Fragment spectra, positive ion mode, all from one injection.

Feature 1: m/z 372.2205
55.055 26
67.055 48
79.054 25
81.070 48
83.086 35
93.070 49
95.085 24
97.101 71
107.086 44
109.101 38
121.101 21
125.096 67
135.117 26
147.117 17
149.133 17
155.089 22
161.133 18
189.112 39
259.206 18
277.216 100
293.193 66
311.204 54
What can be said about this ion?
Main product ions: 277.216 C18H29O2+, 125.096 C8H13O+, 97.101 C7H13+. Ion C19H34NO4S+; neutral C19H33NO4S, RDBE 4; structure open. RT = 4.1 min

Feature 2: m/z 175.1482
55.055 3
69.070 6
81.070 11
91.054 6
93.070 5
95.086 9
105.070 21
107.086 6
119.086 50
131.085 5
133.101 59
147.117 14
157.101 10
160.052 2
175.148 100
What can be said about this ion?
Assigned ions: 133.101 C10H13+, 119.086 C9H11+, 105.070 C8H9+. Composition C13H19+; not identified further. Confidence 1.00. RT = 4.1 min.
Ranked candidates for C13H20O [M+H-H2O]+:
  12% 2,5,5-trimethyl-1,3,6,7-tetrahydronaphthalen-2-ol, CC1(O)CC=C2C(=CCCC2(C)C)C1
  3% CC1=CC2=CC(O)CC(C)(C)C2CC1 (in silico)
  85% none of these

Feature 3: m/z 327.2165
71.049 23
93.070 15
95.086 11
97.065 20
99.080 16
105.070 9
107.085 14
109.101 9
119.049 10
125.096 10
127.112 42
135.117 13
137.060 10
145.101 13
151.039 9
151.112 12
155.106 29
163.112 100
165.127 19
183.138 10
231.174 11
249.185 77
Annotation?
Main product ions: 249.185 C16H25O2+, 163.112 C11H15O+, 127.112 C8H15O+. Composition C18H31O5+; not identified further. Confidence 0.98. RT = 4.1 min

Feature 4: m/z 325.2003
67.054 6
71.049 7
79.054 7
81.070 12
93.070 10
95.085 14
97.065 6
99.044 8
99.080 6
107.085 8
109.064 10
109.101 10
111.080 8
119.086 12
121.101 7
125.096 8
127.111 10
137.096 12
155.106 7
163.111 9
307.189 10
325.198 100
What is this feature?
Unassigned. RT = 4.1 min

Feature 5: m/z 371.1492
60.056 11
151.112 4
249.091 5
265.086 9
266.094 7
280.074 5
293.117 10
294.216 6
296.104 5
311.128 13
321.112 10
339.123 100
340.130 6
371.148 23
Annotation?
Peaks explained: 339.123 C20H19O5+, 311.128 C19H19O4+. Composition C21H23O6+; not identified further. Confidence 0.94. RT = 4.1 min

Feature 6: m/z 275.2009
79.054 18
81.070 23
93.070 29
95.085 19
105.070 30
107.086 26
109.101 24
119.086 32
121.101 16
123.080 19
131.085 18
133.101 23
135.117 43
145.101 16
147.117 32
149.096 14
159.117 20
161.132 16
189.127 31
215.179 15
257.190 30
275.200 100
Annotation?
Fragment formulas: 147.117 C11H15+, 135.117 C10H15+. Composition C18H27O2+; not identified further. Confidence 1.00. RT = 4.1 min

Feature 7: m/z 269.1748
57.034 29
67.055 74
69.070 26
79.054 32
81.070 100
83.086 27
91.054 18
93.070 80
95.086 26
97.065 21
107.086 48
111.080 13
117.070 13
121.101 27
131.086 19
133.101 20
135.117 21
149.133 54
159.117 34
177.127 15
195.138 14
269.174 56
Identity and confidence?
Peaks explained: 93.070 C7H9+, 81.070 C6H9+. Composition C15H25O4+; not identified further. Confidence 1.00. RT = 4.2 min

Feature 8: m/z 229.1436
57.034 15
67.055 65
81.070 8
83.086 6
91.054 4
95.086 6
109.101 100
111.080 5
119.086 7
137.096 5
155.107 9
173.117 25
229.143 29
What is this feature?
Main product ions: 109.101 C8H13+, 67.055 C5H7+. Ion C12H21O4+, likely [M+H]+ of C12H20O4; structure open. Confidence 0.96. RT = 4.2 min

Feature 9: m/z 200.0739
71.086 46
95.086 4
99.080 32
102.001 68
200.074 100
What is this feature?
Peaks explained: 102.001 C3H4NOS+, 99.080 C6H11O+, 95.086 C7H11+, 71.086 C5H11+. Ion C9H14NO2S+, likely [M+H]+ of C9H13NO2S; structure open. Confidence 0.95. RT = 4.2 min

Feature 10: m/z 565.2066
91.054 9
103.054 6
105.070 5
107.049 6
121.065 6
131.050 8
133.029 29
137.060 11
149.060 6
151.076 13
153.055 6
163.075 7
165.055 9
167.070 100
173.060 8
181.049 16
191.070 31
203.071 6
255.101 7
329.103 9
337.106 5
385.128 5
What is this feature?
Peaks explained: 191.070 C11H11O3+, 167.070 C9H11O3+. Composition C31H33O10+; not identified further. Confidence 0.93. RT = 4.2 min

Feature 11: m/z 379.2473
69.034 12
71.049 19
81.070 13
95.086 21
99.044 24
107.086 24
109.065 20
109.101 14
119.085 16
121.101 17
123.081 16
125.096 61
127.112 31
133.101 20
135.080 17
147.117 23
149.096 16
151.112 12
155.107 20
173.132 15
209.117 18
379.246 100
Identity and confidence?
Fragments: 127.112 C8H15O+, 125.096 C8H13O+, 107.086 C8H11+, 99.044 C5H7O2+. Composition C22H35O5+; not identified further. Confidence 0.99. RT = 4.2 min

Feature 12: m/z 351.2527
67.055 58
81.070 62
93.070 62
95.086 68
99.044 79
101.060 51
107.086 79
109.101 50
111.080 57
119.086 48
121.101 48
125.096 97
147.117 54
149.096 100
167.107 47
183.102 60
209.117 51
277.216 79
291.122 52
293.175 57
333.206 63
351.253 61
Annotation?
Peaks explained: 149.096 C10H13O+, 125.096 C8H13O+, 107.086 C8H11+, 99.044 C5H7O2+. Ion formula probably C21H35O4+. Confidence 0.80. RT = 4.2 min

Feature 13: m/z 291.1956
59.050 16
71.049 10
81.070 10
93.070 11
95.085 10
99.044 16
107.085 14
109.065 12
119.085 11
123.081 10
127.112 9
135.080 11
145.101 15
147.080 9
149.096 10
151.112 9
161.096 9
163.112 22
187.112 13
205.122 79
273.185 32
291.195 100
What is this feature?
Fragments: 273.185 C18H25O2+, 205.122 C13H17O2+, 163.112 C11H15O+. Composition C18H27O3+; not identified further. Confidence 1.00. RT = 4.2 min

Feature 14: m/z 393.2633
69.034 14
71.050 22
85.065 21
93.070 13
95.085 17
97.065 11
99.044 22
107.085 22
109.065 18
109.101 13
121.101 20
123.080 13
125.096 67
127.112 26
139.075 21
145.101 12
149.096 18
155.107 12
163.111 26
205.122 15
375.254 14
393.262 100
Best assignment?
Composition C23H37O5+; not identified further. This ion alone may not settle the call. Confidence 0.97. RT = 4.2 min

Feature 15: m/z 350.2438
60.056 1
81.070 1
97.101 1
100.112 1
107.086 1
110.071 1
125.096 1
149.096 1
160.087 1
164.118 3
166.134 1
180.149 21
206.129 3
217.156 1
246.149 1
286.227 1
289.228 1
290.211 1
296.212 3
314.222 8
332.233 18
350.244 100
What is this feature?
Fragment formulas: 332.233 C19H30N3O2+, 314.222 C19H28N3O+, 206.129 C11H16N3O+, 180.149 C10H18N3+. Ion C19H32N3O3+, likely [M+H]+ of C19H31N3O3; structure open. Confidence 0.92. RT = 4.3 min

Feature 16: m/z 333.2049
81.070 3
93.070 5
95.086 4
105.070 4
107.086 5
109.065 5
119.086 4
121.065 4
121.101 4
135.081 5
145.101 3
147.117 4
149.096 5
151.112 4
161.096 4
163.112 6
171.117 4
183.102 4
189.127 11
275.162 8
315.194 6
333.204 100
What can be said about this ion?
Peaks explained: 315.194 C20H27O3+, 189.127 C13H17O+, 163.112 C11H15O+. Composition C20H29O4+; not identified further. Confidence 1.00. RT = 4.3 min

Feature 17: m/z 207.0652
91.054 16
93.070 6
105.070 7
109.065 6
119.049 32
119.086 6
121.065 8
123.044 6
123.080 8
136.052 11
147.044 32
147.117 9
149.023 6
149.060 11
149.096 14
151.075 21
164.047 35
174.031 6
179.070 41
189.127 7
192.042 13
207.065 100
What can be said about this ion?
Fragment formulas: 179.070 C10H11O3+, 151.075 C9H11O2+, 147.044 C9H7O2+, 119.049 C8H7O+. Composition C11H11O4+; not identified further. Confidence 1.00. RT = 4.3 min

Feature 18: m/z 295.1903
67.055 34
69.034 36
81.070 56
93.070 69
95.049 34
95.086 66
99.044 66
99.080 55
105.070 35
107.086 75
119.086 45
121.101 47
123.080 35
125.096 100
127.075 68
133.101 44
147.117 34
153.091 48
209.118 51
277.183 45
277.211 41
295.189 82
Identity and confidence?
Peaks explained: 127.075 C7H11O2+, 125.096 C8H13O+, 107.086 C8H11+, 99.044 C5H7O2+, 95.086 C7H11+, 93.070 C7H9+. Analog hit: FA 18:3;O2 | [M+H-H2O]+ | delta +1.9793 | +O -CH2. Ion formula C17H27O4+. The scaffold is a hypothesis. RT = 4.3 min

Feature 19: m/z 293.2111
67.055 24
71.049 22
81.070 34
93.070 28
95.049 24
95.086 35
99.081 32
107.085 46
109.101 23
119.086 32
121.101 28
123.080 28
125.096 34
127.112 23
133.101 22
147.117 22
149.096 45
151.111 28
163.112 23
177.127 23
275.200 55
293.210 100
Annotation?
Peaks explained: 275.200 C18H27O2+, 149.096 C10H13O+, 107.085 C8H11+. Composition C18H29O3+; not identified further. Likely class: Fatty Acyls. Confidence 1.00. RT = 4.3 min

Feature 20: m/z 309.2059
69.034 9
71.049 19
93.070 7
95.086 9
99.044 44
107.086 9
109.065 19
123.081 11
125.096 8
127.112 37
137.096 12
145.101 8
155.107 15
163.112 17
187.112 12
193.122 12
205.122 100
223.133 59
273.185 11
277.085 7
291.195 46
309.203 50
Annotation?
Main product ions: 291.195 C18H27O3+, 223.133 C13H19O3+, 205.122 C13H17O2+, 99.044 C5H7O2+. Composition C18H29O4+; not identified further. Confidence 0.99. RT = 4.3 min

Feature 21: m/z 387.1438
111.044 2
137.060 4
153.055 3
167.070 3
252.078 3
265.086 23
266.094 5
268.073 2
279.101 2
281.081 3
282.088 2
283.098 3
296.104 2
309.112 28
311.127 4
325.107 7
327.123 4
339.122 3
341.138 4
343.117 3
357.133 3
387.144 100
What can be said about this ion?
Fragments: 327.123 C19H19O5+, 325.107 C19H17O5+, 309.112 C19H17O4+, 265.086 C17H13O3+. Composition C21H23O7+; not identified further. Confidence 1.00. RT = 4.3 min

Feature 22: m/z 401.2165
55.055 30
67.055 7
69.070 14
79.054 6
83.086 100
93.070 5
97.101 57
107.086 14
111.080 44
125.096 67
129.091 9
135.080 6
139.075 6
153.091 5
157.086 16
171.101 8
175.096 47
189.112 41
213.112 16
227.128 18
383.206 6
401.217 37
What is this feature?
Fragments: 175.096 C8H15O4+, 125.096 C8H13O+, 97.101 C7H13+, 83.086 C6H11+. Ion formula probably C20H33O8+. Confidence 0.70. RT = 4.4 min

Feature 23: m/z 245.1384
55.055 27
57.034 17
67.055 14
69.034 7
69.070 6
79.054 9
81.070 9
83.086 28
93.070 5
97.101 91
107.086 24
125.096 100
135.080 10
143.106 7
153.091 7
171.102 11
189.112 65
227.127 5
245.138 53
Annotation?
Peaks explained: 189.112 C9H17O4+, 125.096 C8H13O+, 97.101 C7H13+. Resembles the [M+H]+ spectrum of Diethyl 2-methyl-3-oxosuccinate (CCOC(=O)C(=O)C(C)C(=O)OCC, m/z 203.0914); the precursor differs by +C3H6. Likely C12H20O5, observed as [M+H]+. The formula is firmer than the structure. RT = 4.4 min

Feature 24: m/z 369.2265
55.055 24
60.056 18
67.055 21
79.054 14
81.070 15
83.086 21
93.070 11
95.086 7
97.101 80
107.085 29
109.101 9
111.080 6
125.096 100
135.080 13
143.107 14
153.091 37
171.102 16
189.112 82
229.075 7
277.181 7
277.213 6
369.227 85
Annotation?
Fragments: 189.112 C9H17O4+, 125.096 C8H13O+. Composition C20H33O6+; not identified further. Confidence 0.98. RT = 4.4 min

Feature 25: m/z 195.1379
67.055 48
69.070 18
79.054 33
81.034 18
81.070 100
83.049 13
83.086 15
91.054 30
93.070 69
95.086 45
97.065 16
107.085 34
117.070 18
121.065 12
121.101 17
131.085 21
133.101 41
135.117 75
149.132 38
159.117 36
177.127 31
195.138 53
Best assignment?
Fragments: 135.117 C10H15+, 81.070 C6H9+. Composition C12H19O2+; not identified further. Confidence 1.00. RT = 4.4 min

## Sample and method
Source given for the study: environmental samples
Instrument: Q Exactive
Preparation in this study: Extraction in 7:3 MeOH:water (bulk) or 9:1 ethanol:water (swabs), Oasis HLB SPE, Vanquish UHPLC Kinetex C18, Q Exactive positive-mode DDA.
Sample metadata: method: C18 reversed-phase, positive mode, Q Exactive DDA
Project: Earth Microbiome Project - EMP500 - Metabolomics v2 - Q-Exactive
